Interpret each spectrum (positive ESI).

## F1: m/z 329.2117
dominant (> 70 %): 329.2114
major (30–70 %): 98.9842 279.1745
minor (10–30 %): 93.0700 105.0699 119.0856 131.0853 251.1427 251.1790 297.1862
The ion is C21H29O3+. RT 612 s.
Annotated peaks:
329.2114 = C21H29O3+ (precursor)
279.1745 = C20H23O+ loss of CH6O2
251.1790 = C19H23+ loss of C2H6O3
251.1427 = C18H19O+ loss of C3H10O2
131.0853 = C10H11+
119.0856 = C9H11+
105.0699 = C8H9+
93.0700 = C7H9+

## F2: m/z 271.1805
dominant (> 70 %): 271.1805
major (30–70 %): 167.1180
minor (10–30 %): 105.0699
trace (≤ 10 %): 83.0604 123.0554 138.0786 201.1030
C17H23N2O+; most likely C17H22N2O as [M+H]+. No structure assigned. RT 613 s.
Annotated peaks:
271.1805 = C17H23N2O+ (precursor)
201.1030 = C12H13N2O+ loss of C5H10
167.1180 = C9H15N2O+
123.0554 = C6H7N2O+
105.0699 = C8H9+
83.0604 = C4H7N2+

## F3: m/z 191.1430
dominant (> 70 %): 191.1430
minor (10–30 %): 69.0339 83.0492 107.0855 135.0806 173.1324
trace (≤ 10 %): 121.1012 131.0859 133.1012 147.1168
C13H19O+; most likely C13H18O as [M+H]+. No structure assigned. Class: Organooxygen compounds. RT 614 s.
Annotated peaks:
191.1430 = C13H19O+ (precursor)
173.1324 = C13H17+ loss of H2O
147.1168 = C11H15+ loss of C2H4O
135.0806 = C9H11O+ loss of C4H8
133.1012 = C10H13+ loss of C3H6O
131.0859 = C10H11+ loss of C3H8O
121.1012 = C9H13+ loss of C4H6O
107.0855 = C8H11+ loss of C5H8O
83.0492 = C5H7O+
69.0339 = C4H5O+
Candidates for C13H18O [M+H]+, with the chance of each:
4-[(E)-but-2-enylidene]-3,5,5-trimethylcyclohex-2-en-1-one, CC=CC=C1C(C)=CC(=O)CC1(C)C (28%)
Damascenone, CC=CC(=O)C1=C(C)C=CCC1(C)C (26%)
1,5,9-trimethylbicyclo[4.3.1]deca-4,8-dien-3-one, CC1=CC(=O)CC2(C)CC1CC=C2C (4%)
4,8,8a-trimethyl-1,4a,5,6-tetrahydronaphthalen-2-one, CC1=CC(=O)CC2(C)C(C)=CCCC12 (4%)
5,5,7-trimethyl-3,4,4a,6-tetrahydronaphthalen-2-one, CC1=CC2=CC(=O)CCC2C(C)(C)C1 (3%)
something else (35%)

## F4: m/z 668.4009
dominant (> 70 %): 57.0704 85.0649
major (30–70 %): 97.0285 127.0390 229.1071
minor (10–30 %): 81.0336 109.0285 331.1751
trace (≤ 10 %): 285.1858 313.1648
C35H58NO11+; most likely C35H54O11 as [M+NH4]+. No structure assigned. Class: Prenol lipids. RT 617 s.
Annotated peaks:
331.1751 = C16H27O7+
313.1648 = C16H25O6+
285.1858 = C19H25O2+
229.1071 = C11H17O5+
127.0390 = C6H7O3+
109.0285 = C6H5O2+
97.0285 = C5H5O2+
85.0649 = C5H9O+
81.0336 = C5H5O+
57.0704 = C4H9+
Candidates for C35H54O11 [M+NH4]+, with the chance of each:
C=C1C2CCC3C4(C)CC(OC5OC(CO)C(O)C(OC(=O)CC(C)C)C5OC(=O)CC(C)C)CC(C(=O)O)C4CCC3(C2)C1O (in silico) (16%)
something else (84%)

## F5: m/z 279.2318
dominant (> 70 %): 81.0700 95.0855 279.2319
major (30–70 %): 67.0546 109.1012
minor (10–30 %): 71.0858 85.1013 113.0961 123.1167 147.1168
The ion is C18H31O2+. Class: Fatty Acyls. RT 618 s.
Annotated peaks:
279.2319 = C18H31O2+ (precursor)
147.1168 = C11H15+
123.1167 = C9H15+
113.0961 = C7H13O+
109.1012 = C8H13+
95.0855 = C7H11+
85.1013 = C6H13+
81.0700 = C6H9+
71.0858 = C5H11+
67.0546 = C5H7+

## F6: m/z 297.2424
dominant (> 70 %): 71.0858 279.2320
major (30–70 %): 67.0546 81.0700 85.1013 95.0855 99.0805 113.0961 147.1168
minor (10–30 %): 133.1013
The ion is C18H33O3+. RT 619 s.
Annotated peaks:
279.2320 = C18H31O2+ loss of H2O
147.1168 = C11H15+
133.1013 = C10H13+
113.0961 = C7H13O+
99.0805 = C6H11O+
95.0855 = C7H11+
85.1013 = C6H13+
81.0700 = C6H9+
71.0858 = C5H11+
67.0546 = C5H7+

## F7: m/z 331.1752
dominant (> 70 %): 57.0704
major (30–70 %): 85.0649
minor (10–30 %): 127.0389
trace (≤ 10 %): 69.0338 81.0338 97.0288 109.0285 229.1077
Best ion formula, uncertain: C16H27O7+. RT 621 s.
Annotated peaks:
229.1077 = C11H17O5+
127.0389 = C6H7O3+
109.0285 = C6H5O2+
97.0288 = C5H5O2+
85.0649 = C5H9O+
81.0338 = C5H5O+
69.0338 = C4H5O+
57.0704 = C4H9+

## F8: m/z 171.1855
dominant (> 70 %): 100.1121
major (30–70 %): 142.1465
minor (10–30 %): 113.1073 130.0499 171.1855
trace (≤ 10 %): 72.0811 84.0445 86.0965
C10H23N2+; most likely C10H22N2 as [M+H]+. No structure assigned. RT 625 s.
Annotated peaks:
171.1855 = C10H23N2+ (precursor)
113.1073 = C6H13N2+ loss of C4H10
100.1121 = C6H14N+ loss of C4H9N
86.0965 = C5H12N+ loss of C5H11N
72.0811 = C4H10N+ loss of C6H13N
Candidates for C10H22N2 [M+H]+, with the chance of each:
N,N,N',N'-tetraethylethene-1,2-diamine, CCN(C=CN(CC)CC)CC (17%)
something else (83%)

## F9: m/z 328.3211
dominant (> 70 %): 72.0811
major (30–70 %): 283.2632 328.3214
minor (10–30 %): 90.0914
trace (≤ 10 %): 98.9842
C20H42NO2+; most likely C20H41NO2 as [M+H]+. No structure assigned. Class: Fatty Acyls. RT 639 s.
Annotated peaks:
328.3214 = C20H42NO2+ (precursor)
283.2632 = C18H35O2+ loss of C2H7N
90.0914 = C4H12NO+
72.0811 = C4H10N+
Candidates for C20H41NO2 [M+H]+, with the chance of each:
2-(dimethylamino)ethyl hexadecanoate, CCCCCCCCCCCCCCCC(=O)OCCN(C)C (16%)
1-(dimethylamino)ethyl hexadecanoate, CCCCCCCCCCCCCCCC(=O)OC(C)N(C)C (9%)
something else (75%)

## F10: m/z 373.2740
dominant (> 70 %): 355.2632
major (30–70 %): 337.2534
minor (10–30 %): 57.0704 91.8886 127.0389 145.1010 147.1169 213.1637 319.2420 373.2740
The ion is C24H37O3+. Class: Steroids and steroid derivatives. RT 641 s.
Annotated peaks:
373.2740 = C24H37O3+ (precursor)
355.2632 = C24H35O2+ loss of H2O
337.2534 = C24H33O+ loss of 2 H2O
319.2420 = C24H31+ loss of 3 H2O
213.1637 = C16H21+
147.1169 = C11H15+
145.1010 = C11H13+
127.0389 = C6H7O3+
57.0704 = C4H9+

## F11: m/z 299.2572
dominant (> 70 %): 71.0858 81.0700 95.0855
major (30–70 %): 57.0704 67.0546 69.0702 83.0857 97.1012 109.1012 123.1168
C18H35O3+; most likely C18H34O3 as [M+H]+. No structure assigned. Class: Fatty Acyls. RT 646 s.
Annotated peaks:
123.1168 = C9H15+
109.1012 = C8H13+
97.1012 = C7H13+
95.0855 = C7H11+
83.0857 = C6H11+
81.0700 = C6H9+
71.0858 = C5H11+
69.0702 = C5H9+
67.0546 = C5H7+
57.0704 = C4H9+
Candidates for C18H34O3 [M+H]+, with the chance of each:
9-Oxooctadecanoic acid, CCCCCCCCCC(=O)CCCCCCCC(=O)O (46%)
10-Oxooctadecanoic acid, CCCCCCCCC(=O)CCCCCCCCC(=O)O (5%)
FA 18:1+1O, CCCCCCCCC1OC1CCCCCCCC(=O)O (4%)
something else (45%)

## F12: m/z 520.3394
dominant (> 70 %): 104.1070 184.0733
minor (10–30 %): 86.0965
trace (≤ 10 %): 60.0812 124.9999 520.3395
Fragments are those of a lysophosphatidylcholine. Mass fits LPC 18:2, C26H50NO7P, as [M+H]+. RT 646 s.
Annotated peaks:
520.3395 = C26H51NO7P+ (precursor)
184.0733 = C5H15NO4P+
124.9999 = C2H6O4P+
104.1070 = C5H14NO+
86.0965 = C5H12N+
60.0812 = C3H10N+

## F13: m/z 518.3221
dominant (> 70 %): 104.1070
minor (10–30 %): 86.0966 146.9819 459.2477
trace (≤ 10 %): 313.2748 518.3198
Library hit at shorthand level: LPC 16:0 | C24H50NO7P | [M+Na]+. (lysophosphatidylcholine). RT 655 s.
Annotated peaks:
518.3198 = C24H50NNaO7P+ (precursor)
459.2477 = C21H41NaO7P+ loss of C3H9N
313.2748 = C19H37O3+
146.9819 = C2H5NaO4P+
104.1070 = C5H14NO+
86.0966 = C5H12N+

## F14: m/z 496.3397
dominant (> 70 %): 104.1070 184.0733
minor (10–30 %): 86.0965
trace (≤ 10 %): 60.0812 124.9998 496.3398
Lipid: LPC 16:0 (C24H50NO7P, [M+H]+). The spectrum gives chain length, not branching or attachment site. RT 656 s.
Annotated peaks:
496.3398 = C24H51NO7P+ (precursor)
184.0733 = C5H15NO4P+
124.9998 = C2H6O4P+
104.1070 = C5H14NO+
86.0965 = C5H12N+
60.0812 = C3H10N+

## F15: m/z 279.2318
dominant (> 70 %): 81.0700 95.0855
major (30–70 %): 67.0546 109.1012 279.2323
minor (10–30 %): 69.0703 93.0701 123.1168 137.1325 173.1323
The ion is C18H31O2+. Class: Fatty Acyls. RT 661 s.
Annotated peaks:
279.2323 = C18H31O2+ (precursor)
137.1325 = C10H17+
123.1168 = C9H15+
109.1012 = C8H13+
95.0855 = C7H11+
93.0701 = C7H9+
81.0700 = C6H9+
69.0703 = C5H9+
67.0546 = C5H7+

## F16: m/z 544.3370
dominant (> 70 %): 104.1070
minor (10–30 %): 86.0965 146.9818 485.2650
C26H52NO7P, seen as [M+Na]+: LPC 18:1. Double-bond position and branching are not determined. RT 662 s.
Annotated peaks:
485.2650 = C23H43NaO7P+ loss of C3H9N
146.9818 = C2H5NaO4P+
104.1070 = C5H14NO+
86.0965 = C5H12N+

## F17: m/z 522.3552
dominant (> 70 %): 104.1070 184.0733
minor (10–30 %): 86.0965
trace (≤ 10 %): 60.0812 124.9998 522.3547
[M+H]+ of LPC 18:1, C26H52NO7P (rule-based lipid annotation). Double-bond position and branching are not determined. RT 664 s.
Annotated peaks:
522.3547 = C26H53NO7P+ (precursor)
184.0733 = C5H15NO4P+
124.9998 = C2H6O4P+
104.1070 = C5H14NO+
86.0965 = C5H12N+
60.0812 = C3H10N+

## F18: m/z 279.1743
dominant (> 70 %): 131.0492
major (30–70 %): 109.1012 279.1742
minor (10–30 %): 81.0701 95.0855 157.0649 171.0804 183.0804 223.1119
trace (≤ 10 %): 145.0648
The ion is C20H23O+. RT 670 s.
Annotated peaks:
279.1742 = C20H23O+ (precursor)
223.1119 = C16H15O+ loss of C4H8
183.0804 = C13H11O+ loss of C7H12
171.0804 = C12H11O+
157.0649 = C11H9O+
145.0648 = C10H9O+
131.0492 = C9H7O+
109.1012 = C8H13+
95.0855 = C7H11+
81.0701 = C6H9+

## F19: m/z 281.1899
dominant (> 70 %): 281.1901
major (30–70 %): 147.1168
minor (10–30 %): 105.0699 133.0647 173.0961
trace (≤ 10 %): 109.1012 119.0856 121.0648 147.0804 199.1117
The ion is C20H25O+. RT 674 s.
Annotated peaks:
281.1901 = C20H25O+ (precursor)
199.1117 = C14H15O+ loss of C6H10
173.0961 = C12H13O+
147.1168 = C11H15+
147.0804 = C10H11O+
133.0647 = C9H9O+
121.0648 = C8H9O+
119.0856 = C9H11+
109.1012 = C8H13+
105.0699 = C8H9+

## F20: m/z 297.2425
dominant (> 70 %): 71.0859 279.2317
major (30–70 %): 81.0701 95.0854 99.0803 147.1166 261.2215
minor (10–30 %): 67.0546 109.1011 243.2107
The ion is C18H33O3+. RT 680 s.
Annotated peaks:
279.2317 = C18H31O2+ loss of H2O
261.2215 = C18H29O+ loss of 2 H2O
243.2107 = C18H27+ loss of 3 H2O
147.1166 = C11H15+
109.1011 = C8H13+
99.0803 = C6H11O+
95.0854 = C7H11+
81.0701 = C6H9+
71.0859 = C5H11+
67.0546 = C5H7+

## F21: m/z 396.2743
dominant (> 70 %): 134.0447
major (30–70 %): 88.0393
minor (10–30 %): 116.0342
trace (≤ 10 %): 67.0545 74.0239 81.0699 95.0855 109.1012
C22H38NO5+; most likely C22H37NO5 as [M+H]+. No structure assigned. Class: Carboxylic acids and derivatives. RT 680 s.
Annotated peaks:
134.0447 = C4H8NO4+
116.0342 = C4H6NO3+
109.1012 = C8H13+
95.0855 = C7H11+
88.0393 = C3H6NO2+
81.0699 = C6H9+
74.0239 = C2H4NO2+
67.0545 = C5H7+

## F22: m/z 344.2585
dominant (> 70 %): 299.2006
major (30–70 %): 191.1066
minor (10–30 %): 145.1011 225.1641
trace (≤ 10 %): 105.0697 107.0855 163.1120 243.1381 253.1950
The ion is C22H34NO2+. RT 681 s.
Annotated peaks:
299.2006 = C20H27O2+ loss of C2H7N
253.1950 = C19H25+ loss of C3H9NO2
243.1381 = C16H19O2+
225.1641 = C17H21+
191.1066 = C12H15O2+
163.1120 = C11H15O+
145.1011 = C11H13+
107.0855 = C8H11+
105.0697 = C8H9+

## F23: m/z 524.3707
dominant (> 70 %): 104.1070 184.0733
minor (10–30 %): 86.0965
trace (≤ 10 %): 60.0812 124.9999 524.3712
lysophosphatidylcholine; LPC 18:0; C26H54NO7P; [M+H]+. RT 684 s.
Annotated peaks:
524.3712 = C26H55NO7P+ (precursor)
184.0733 = C5H15NO4P+
124.9999 = C2H6O4P+
104.1070 = C5H14NO+
86.0965 = C5H12N+
60.0812 = C3H10N+

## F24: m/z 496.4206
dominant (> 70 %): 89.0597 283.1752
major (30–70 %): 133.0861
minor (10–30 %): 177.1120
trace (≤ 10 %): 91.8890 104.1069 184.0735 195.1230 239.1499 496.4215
C26H58NO7+; most likely C26H54O7 as [M+NH4]+. No structure assigned. RT 684 s.
Annotated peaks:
496.4215 = C26H58NO7+ (precursor)
283.1752 = C12H27O7+
239.1499 = C10H23O6+
195.1230 = C8H19O5+
Candidates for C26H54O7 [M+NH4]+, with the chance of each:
3,6,9,12,15,18-Hexaoxadotriacontan-1-ol, CCCCCCCCCCCCCCOCCOCCOCCOCCOCCOCCO (30%)
CCCCCCCCCCCCC(C)OCCOCCOCCOCCOCCOCCO (in silico) (7%)
something else (63%)

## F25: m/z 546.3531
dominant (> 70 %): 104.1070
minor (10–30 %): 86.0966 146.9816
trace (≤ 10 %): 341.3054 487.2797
[M+Na]+ of LPC 18:0, C26H54NO7P; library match, given at the level the spectrum supports. The spectrum gives chain length, not branching or attachment site. RT 685 s.
Annotated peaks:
487.2797 = C23H45NaO7P+ loss of C3H9N
341.3054 = C21H41O3+
146.9816 = C2H5NaO4P+
104.1070 = C5H14NO+
86.0966 = C5H12N+

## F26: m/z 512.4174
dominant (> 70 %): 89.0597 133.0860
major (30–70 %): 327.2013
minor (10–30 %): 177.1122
C26H58NO8+; most likely C26H54O8 as [M+NH4]+. No structure assigned. Class: Organooxygen compounds. RT 685 s.
Annotated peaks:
327.2013 = C14H31O8+
177.1122 = C8H17O4+
133.0860 = C6H13O3+
89.0597 = C4H9O2+
Candidates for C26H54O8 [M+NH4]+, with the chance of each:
Dodecylheptaglycol, CCCCCCCCCCCCOCCOCCOCCOCCOCCOCCOCCO (30%)
CCCCCCCCCCC(C)OCCOCCOCCOCCOCCOCCOCCO (in silico) (5%)
something else (65%)

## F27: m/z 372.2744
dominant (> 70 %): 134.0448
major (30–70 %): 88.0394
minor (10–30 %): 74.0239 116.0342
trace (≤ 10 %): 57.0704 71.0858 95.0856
Level 2: C20H37NO5 | [M+H]+ | C(CCCCCCCCCCCCC)CC(=O)NC(CC(=O)O)C(=O)O Branching and double-bond position are not determined by this spectrum. RT 691 s.
Annotated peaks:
134.0448 = C4H8NO4+
116.0342 = C4H6NO3+
95.0856 = C7H11+
88.0394 = C3H6NO2+

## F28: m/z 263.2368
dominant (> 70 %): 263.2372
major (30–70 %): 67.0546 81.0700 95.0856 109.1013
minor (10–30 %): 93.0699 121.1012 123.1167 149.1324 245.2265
The ion is C18H31O+. Class: Fatty Acyls. RT 695 s.
Annotated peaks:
263.2372 = C18H31O+ (precursor)
245.2265 = C18H29+ loss of H2O
149.1324 = C11H17+
123.1167 = C9H15+
121.1012 = C9H13+
109.1013 = C8H13+
95.0856 = C7H11+
93.0699 = C7H9+
81.0700 = C6H9+
67.0546 = C5H7+

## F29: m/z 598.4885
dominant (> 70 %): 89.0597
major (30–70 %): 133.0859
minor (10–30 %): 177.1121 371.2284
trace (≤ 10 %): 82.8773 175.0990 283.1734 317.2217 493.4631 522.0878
C31H68NO9+; most likely C31H64O9 as [M+NH4]+. No structure assigned. RT 696 s.
Annotated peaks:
371.2284 = C16H35O9+
Candidates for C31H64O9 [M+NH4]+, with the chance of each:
CCCCCCCCCCCCCCCOCCOCCOCCOCCOCCOCCOCCOCCO (26%)
CCCCCCCCCCCCCC(C)OCCOCCOCCOCCOCCOCCOCCOCCO (in silico) (5%)
CC(C)CCCC(C)CCCC(C)CCOCCOCCOCCOCCOCCOCCOCCOCCO (4%)
something else (65%)

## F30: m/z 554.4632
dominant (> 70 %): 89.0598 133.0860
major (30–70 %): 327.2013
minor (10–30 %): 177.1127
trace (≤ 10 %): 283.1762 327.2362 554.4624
C29H64NO8+; most likely C29H60O8 as [M+NH4]+. No structure assigned. RT 696 s.
Annotated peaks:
554.4624 = C29H64NO8+ (precursor)
327.2013 = C14H31O8+
283.1762 = C12H27O7+
Candidates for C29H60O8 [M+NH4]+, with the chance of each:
CCCCCCCCCCCCCCCOCCOCCOCCOCCOCCOCCOCCO (24%)
CCCCCCCCCCCCCC(C)OCCOCCOCCOCCOCCOCCOCCO (in silico) (6%)
something else (70%)

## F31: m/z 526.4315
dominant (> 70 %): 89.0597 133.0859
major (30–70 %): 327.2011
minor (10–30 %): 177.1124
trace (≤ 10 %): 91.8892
C27H60NO8+; most likely C27H56O8 as [M+NH4]+. No structure assigned. Class: Organooxygen compounds. RT 697 s.
Annotated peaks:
327.2011 = C14H31O8+
Candidates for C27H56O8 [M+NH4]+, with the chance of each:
CCCCCCCCCCCCCOCCOCCOCCOCCOCCOCCOCCO (19%)
CCCCCCCCCCCC(C)OCCOCCOCCOCCOCCOCCOCCO (in silico) (10%)
something else (71%)

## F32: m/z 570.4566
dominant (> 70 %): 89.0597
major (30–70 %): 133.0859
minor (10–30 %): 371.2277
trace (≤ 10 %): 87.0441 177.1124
C29H64NO9+; most likely C29H60O9 as [M+NH4]+. No structure assigned. Class: Organooxygen compounds. RT 697 s.
Annotated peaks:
371.2277 = C16H35O9+
177.1124 = C8H17O4+
133.0859 = C6H13O3+
89.0597 = C4H9O2+
87.0441 = C4H7O2+
Candidates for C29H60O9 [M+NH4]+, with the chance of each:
CCCCCCCCCCCC(C)OCCOCCOCCOCCOCCOCCOCCOCCO (26%)
CCCCCCCCCCCCCOCCOCCOCCOCCOCCOCCOCCOCCO (14%)
CCCCCCCCCCC(CC)OCCOCCOCCOCCOCCOCCOCCOCCO (in silico) (4%)
CCCCCCC(CCCCCC)OCCOCCOCCOCCOCCOCCOCCOCCO (in silico) (3%)
something else (53%)

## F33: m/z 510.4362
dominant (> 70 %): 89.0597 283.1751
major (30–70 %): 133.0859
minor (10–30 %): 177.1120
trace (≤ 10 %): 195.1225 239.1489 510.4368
C27H60NO7+; most likely C27H56O7 as [M+NH4]+. No structure assigned. RT 697 s.
Annotated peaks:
510.4368 = C27H60NO7+ (precursor)
283.1751 = C12H27O7+
239.1489 = C10H23O6+
195.1225 = C8H19O5+
Candidates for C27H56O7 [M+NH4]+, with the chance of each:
CCCCCCCCCCCCCCCOCCOCCOCCOCCOCCOCCO (36%)
CCCCCCCCCCCCCC(C)OCCOCCOCCOCCOCCOCCO (in silico) (7%)
something else (57%)

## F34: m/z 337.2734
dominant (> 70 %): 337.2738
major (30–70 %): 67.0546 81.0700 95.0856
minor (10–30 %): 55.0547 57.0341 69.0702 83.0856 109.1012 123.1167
The ion is C21H37O3+. RT 698 s.
Annotated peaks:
337.2738 = C21H37O3+ (precursor)
123.1167 = C9H15+
109.1012 = C8H13+
95.0856 = C7H11+
83.0856 = C6H11+
81.0700 = C6H9+
69.0702 = C5H9+
67.0546 = C5H7+
57.0341 = C3H5O+
55.0547 = C4H7+

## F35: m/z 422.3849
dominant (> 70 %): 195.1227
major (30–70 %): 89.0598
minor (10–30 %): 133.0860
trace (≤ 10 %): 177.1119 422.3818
C23H52NO5+; most likely C23H48O5 as [M+NH4]+. No structure assigned. RT 698 s.
Annotated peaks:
422.3818 = C23H52NO5+ (precursor)
195.1227 = C8H19O5+
Candidates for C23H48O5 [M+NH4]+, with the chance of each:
2-[2-[2-(2-pentadecoxyethoxy)ethoxy]ethoxy]ethanol, CCCCCCCCCCCCCCCOCCOCCOCCOCCO (48%)
something else (52%)

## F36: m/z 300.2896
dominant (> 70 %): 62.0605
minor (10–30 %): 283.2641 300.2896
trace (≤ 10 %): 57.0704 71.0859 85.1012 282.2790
Level 2: Palmitoylethanolamide | C18H37NO2 | [M+H]+ | CCCCCCCCCCCCCCCC(=O)NCCO Shorthand NAE 16:0. The spectrum does not place double bonds or branches. RT 699 s.
Annotated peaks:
300.2896 = C18H38NO2+ (precursor)
283.2641 = C18H35O2+ loss of NH3
282.2790 = C18H36NO+ loss of H2O
85.1012 = C6H13+
71.0859 = C5H11+
62.0605 = C2H8NO+
57.0704 = C4H9+

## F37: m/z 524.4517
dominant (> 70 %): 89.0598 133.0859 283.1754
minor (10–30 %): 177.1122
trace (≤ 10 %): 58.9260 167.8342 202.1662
C28H62NO7+; most likely C28H58O7 as [M+NH4]+. No structure assigned. RT 710 s.
Annotated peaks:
283.1754 = C12H27O7+
Candidates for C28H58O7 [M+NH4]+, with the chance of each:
CCCCCCCCCCCCCCCCOCCOCCOCCOCCOCCOCCO (45%)
CCCCCCCCCCCCCCC(C)OCCOCCOCCOCCOCCOCCO (in silico) (4%)
something else (51%)

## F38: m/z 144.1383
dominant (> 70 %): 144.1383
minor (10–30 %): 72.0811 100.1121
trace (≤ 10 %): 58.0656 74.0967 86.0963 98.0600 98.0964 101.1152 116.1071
C8H18NO+; most likely C8H17NO as [M+H]+. No structure assigned. RT 717 s.
Annotated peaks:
144.1383 = C8H18NO+ (precursor)
116.1071 = C6H14NO+ loss of C2H4
100.1121 = C6H14N+ loss of C2H4O
98.0964 = C6H12N+ loss of C2H6O
86.0963 = C5H12N+ loss of C3H6O
74.0967 = C4H12N+ loss of C4H6O
72.0811 = C4H10N+ loss of C4H8O
58.0656 = C3H8N+ loss of C5H10O
Candidates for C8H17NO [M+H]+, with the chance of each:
3-(diethylamino)butan-2-one, CCN(CC)C(C)C(C)=O (26%)
something else (74%)

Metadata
Species: Paenibacillus polymyxa
Instrument: Q Exactive
Study design: Three Paenibacillus species were grown in spent coffee grounds and sampled over an 8-day incubation. Uninoculated coffee grounds and culture medium blanks serve as controls to see how each bacterium changes the coffee metabolome.
This injection: extract: methanol-water 1:1; method: C18 positive mode Q Exactive; treatment: inoculated with Paenibacillus; time: 6 days; material: spent coffee grounds
Title: Paenibacillus in spent coffee grounds
MassIVE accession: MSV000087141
